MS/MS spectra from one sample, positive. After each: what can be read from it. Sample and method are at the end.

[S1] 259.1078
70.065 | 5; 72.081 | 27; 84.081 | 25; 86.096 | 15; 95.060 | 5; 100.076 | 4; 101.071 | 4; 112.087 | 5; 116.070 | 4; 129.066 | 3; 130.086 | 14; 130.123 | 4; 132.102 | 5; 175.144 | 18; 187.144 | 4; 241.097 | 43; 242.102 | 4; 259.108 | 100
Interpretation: Ion formula C14H15N2O3+; adduct and structure open. (p = 0.97). It comes off at 44 s.
Peak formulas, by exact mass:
70.065 = C4H8N+ (C10H7NO3 lost)
72.081 = C4H10N+ (C10H5NO3 lost)
84.081 = C5H10N+ (C9H5NO3 lost)
95.060 = C5H7N2+ (C9H8O3 lost)
100.076 = C5H10NO+ (C9H5NO2 lost)
101.071 = C4H9N2O+ (C10H6O2 lost)
116.070 = C5H10NO2+ (C9H5NO lost)
129.066 = C5H9N2O2+ (C9H6O lost)
241.097 = C14H13N2O2+ (H2O lost)
259.108 = C14H15N2O3+ precursor

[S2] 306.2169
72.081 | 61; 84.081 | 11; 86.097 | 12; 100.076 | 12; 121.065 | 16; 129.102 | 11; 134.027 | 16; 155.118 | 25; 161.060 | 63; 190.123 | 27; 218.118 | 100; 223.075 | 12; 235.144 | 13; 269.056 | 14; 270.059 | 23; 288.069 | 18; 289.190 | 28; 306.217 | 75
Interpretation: Likely formula C17H27N3O2 ([M+H]+, ion C17H28N3O2+). (p = 0.77). It comes off at 44 s.
Possible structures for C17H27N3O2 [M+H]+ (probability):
23% COc1ccc(C=CC(=O)NCCCNCCCCN)cc1
10% COc1ccc(C2CC(O)=NCCCNCCCCN2)cc1 (in silico)
5% 4-(4-methoxyphenyl)-1,5,9-triazacyclotridecan-2-one, COc1ccc(C2CC(=O)NCCCCNCCCN2)cc1
62% none of these
Peak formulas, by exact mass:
72.081 = C4H10N+
84.081 = C5H10N+
86.097 = C5H12N+
100.076 = C5H10NO+
121.065 = C8H9O+ (C9H19N3O lost)
129.102 = C6H13N2O+ (C11H15NO lost)
155.118 = C8H15N2O+ (C9H13NO lost)
161.060 = C10H9O2+ (C7H19N3 lost)
190.123 = C12H16NO+ (C5H12N2O lost)
218.118 = C13H16NO2+ (C4H12N2 lost)
235.144 = C13H19N2O2+ (C4H9N lost)
289.190 = C17H25N2O2+ (NH3 lost)
306.217 = C17H28N3O2+ precursor

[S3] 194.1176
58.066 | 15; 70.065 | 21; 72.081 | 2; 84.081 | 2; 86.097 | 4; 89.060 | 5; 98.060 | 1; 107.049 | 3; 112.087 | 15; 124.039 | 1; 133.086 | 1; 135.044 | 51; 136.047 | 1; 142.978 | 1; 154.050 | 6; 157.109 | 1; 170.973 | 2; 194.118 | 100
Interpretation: Ion formula C11H16NO2+; adduct and structure open. (p = 0.98). It comes off at 44 s.
Peak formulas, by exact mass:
58.066 = C3H8N+ (C8H8O2 lost)
70.065 = C4H8N+ (C7H8O2 lost)
72.081 = C4H10N+ (C7H6O2 lost)
84.081 = C5H10N+ (C6H6O2 lost)
86.097 = C5H12N+ (C6H4O2 lost)
107.049 = C7H7O+ (C4H9NO lost)
135.044 = C8H7O2+ (C3H9N lost)
194.118 = C11H16NO2+ precursor

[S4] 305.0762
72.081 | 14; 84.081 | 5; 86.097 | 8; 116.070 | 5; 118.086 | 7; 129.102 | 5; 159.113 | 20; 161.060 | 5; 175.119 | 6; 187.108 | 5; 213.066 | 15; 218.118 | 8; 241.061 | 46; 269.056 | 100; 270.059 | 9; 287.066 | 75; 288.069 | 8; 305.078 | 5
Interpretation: Likely formula C14H12N2O6 ([M+H]+, ion C14H13N2O6+). (p = 0.96). It comes off at 45 s.
Possible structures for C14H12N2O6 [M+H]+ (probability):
10% O=C(O)C1Cc2cc3c(cc2NC1=O)NC(=O)C(C(=O)O)C3
90% none of these
Peak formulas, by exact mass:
161.060 = C10H9O2+ (C4H4N2O4 lost)
213.066 = C12H9N2O2+ (C2H4O4 lost)
241.061 = C13H9N2O3+ (CH2O2 + H2O lost)
269.056 = C14H9N2O4+ (2 H2O lost)
287.066 = C14H11N2O5+ (H2O lost)
305.078 = C14H13N2O6+ precursor

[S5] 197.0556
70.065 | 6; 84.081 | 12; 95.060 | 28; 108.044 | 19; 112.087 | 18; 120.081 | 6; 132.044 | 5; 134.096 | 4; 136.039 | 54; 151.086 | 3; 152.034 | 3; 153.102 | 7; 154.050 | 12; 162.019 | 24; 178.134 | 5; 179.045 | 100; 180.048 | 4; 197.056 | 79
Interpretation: Ion formula C8H9N2O4+; adduct and structure open. (p = 0.99). It comes off at 45 s.
Peak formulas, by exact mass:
95.060 = C5H7N2+ (C3H2O4 lost)
108.044 = C6H6NO+ (C2H3NO3 lost)
136.039 = C7H6NO2+ (CH3NO2 lost)
154.050 = C7H8NO3+ (HNCO lost)
179.045 = C8H7N2O3+ (H2O lost)
197.056 = C8H9N2O4+ precursor

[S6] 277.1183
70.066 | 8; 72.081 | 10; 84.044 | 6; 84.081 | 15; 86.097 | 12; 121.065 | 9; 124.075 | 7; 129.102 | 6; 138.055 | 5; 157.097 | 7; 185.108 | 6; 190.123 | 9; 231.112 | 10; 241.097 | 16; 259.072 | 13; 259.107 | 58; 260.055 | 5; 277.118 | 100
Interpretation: Ion formula C14H17N2O4+; adduct and structure open. (p = 0.98). It comes off at 46 s.
Peak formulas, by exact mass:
70.066 = C4H8N+
72.081 = C4H10N+
84.044 = C4H6NO+ (C10H11NO3 lost)
84.081 = C5H10N+ (C9H7NO4 lost)
86.097 = C5H12N+ (C9H5NO4 lost)
121.065 = C8H9O+ (C6H8N2O3 lost)
124.075 = C7H10NO+ (C7H7NO3 lost)
129.102 = C6H13N2O+ (C8H4O3 lost)
138.055 = C7H8NO2+ (C7H9NO2 lost)
157.097 = C7H13N2O2+ (C7H4O2 lost)
185.108 = C12H13N2+ (C2H4O4 lost)
190.123 = C12H16NO+ (C2HNO3 lost)
231.112 = C13H15N2O2+ (CH2O2 lost)
241.097 = C14H13N2O2+ (2 H2O lost)
259.107 = C14H15N2O3+ (H2O lost)
277.118 = C14H17N2O4+ precursor

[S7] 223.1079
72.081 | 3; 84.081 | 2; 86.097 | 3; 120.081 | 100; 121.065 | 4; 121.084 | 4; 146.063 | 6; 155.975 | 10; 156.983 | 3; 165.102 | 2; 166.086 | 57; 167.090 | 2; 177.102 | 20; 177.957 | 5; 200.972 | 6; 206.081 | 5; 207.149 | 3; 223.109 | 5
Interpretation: [M+H]+, C11H14N2O3, NCC(=O)NC(Cc1ccccc1)C(=O)O, Glycyl-L-phenylalanine [level 2]. It comes off at 46 s.
Peak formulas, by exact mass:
72.081 = C4H10N+ (C7H5NO3 lost)
84.081 = C5H10N+ (C6H5NO3 lost)
86.097 = C5H12N+ (C6H3NO3 lost)
120.081 = C8H10N+ phenylalanine immonium
121.065 = C8H9O+ (C3H6N2O2 lost)
166.086 = C9H12NO2+ (piece *NC(Cc1ccccc1)C(=O)O)
177.102 = C10H13N2O+ (CH2O2 lost)
206.081 = C11H12NO3+ (NH3 lost)
223.109 = C11H15N2O3+ precursor

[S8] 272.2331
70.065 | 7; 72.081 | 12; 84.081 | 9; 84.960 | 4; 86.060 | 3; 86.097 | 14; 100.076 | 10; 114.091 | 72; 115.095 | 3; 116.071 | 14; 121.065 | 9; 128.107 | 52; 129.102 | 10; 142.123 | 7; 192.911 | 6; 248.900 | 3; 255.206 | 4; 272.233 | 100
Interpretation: Ion formula C14H30N3O2+; adduct and structure open. (p = 0.98). It comes off at 47 s.
Peak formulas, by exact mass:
70.065 = C4H8N+
72.081 = C4H10N+
84.081 = C5H10N+ (C9H20N2O2 lost)
86.060 = C4H8NO+ (C10H22N2O lost)
86.097 = C5H12N+ (C9H18N2O2 lost)
100.076 = C5H10NO+ (C9H20N2O lost)
114.091 = C6H12NO+ (C8H18N2O lost)
116.071 = C5H10NO2+ (C9H20N2 lost)
121.065 = C8H9O+ (C6H21N3O lost)
128.107 = C7H14NO+ (C7H16N2O lost)
129.102 = C6H13N2O+ (C8H17NO lost)
142.123 = C8H16NO+ (C6H14N2O lost)
255.206 = C14H27N2O2+ (NH3 lost)
272.233 = C14H30N3O2+ precursor

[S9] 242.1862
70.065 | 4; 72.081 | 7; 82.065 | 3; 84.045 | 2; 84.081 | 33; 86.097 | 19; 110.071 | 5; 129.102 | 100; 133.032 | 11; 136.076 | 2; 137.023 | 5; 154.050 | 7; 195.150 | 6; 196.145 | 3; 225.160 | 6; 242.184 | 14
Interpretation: Ion formula C12H24N3O2+; adduct and structure open. (p = 0.98). It comes off at 47 s.
Possible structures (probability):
5% isoleucyl-lysine, CCC(C)C(N)C(=O)NC(CCCCN)C(=O)O as [M+H-H2O]+
5% 3-(4-aminobutyl)-6-(2-methylpropyl)piperazine-2,5-dione, CC(C)CC1NC(=O)C(CCCCN)NC1=O as [M+H]+
90% none of these
Peak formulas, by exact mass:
70.065 = C4H8N+ (C8H16N2O2 lost)
72.081 = C4H10N+ (C8H14N2O2 lost)
84.081 = C5H10N+ (C7H14N2O2 lost)
86.097 = C5H12N+ (C7H12N2O2 lost)
110.071 = C5H8N3+ (C7H16O2 lost)
129.102 = C6H13N2O+ (C6H11NO lost)
195.150 = C11H19N2O+ (CH5NO lost)
225.160 = C12H21N2O2+ (NH3 lost)
242.184 = C12H24N3O2+ precursor

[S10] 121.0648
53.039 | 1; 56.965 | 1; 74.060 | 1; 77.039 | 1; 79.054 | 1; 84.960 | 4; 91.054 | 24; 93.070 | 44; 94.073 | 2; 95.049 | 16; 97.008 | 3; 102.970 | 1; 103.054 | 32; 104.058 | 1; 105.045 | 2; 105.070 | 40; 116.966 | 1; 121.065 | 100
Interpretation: Ion formula C8H9O+; adduct and structure open. (p = 1.00). It comes off at 48 s.
Peak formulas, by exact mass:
91.054 = C7H7+ (CH2O lost)
93.070 = C7H9+ (CO lost)
95.049 = C6H7O+ (C2H2 lost)
103.054 = C8H7+ (H2O lost)
121.065 = C8H9O+ precursor

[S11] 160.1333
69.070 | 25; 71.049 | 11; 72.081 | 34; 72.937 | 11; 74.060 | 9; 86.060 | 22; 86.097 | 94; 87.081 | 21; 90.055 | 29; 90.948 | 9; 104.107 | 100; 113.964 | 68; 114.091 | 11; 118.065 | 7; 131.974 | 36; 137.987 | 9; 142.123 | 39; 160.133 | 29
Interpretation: Ion formula C8H18NO2+; adduct and structure open. (p = 1.00). It comes off at 49 s.
Peak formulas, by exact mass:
69.070 = C5H9+ (C3H9NO2 lost)
71.049 = C4H7O+ (C4H11NO lost)
72.081 = C4H10N+ (C4H8O2 lost)
74.060 = C3H8NO+ (C5H10O lost)
86.060 = C4H8NO+ (C4H10O lost)
86.097 = C5H12N+ (C3H6O2 lost)
87.081 = C5H11O+ (C3H7NO lost)
90.055 = C3H8NO2+ (C5H10 lost)
104.107 = C5H14NO+ (C3H4O lost)
114.091 = C6H12NO+ (C2H6O lost)
142.123 = C8H16NO+ (H2O lost)
160.133 = C8H18NO2+ precursor

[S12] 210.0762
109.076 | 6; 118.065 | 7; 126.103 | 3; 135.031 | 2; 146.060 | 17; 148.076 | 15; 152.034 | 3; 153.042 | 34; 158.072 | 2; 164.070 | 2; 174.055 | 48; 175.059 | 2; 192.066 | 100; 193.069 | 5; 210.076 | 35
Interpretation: Ion formula C10H12NO4+; adduct and structure open. (p = 1.00). It comes off at 49 s.
Peak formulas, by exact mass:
118.065 = C8H8N+ (C2H4O4 lost)
146.060 = C9H8NO+ (CH2O2 + H2O lost)
148.076 = C9H10NO+ (CH2O3 lost)
153.042 = C7H7NO3+•
174.055 = C10H8NO2+ (2 H2O lost)
192.066 = C10H10NO3+ (H2O lost)
210.076 = C10H12NO4+ precursor

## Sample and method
Sample origin: Homo sapiens
MS platform: Q Exactive
Preparation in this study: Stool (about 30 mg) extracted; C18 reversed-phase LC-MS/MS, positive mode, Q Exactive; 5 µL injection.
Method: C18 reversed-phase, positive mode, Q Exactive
Material: feces
Clinical group: inflammatory bowel disease
Project: SEED - Hyperbaric
Keywords: stool
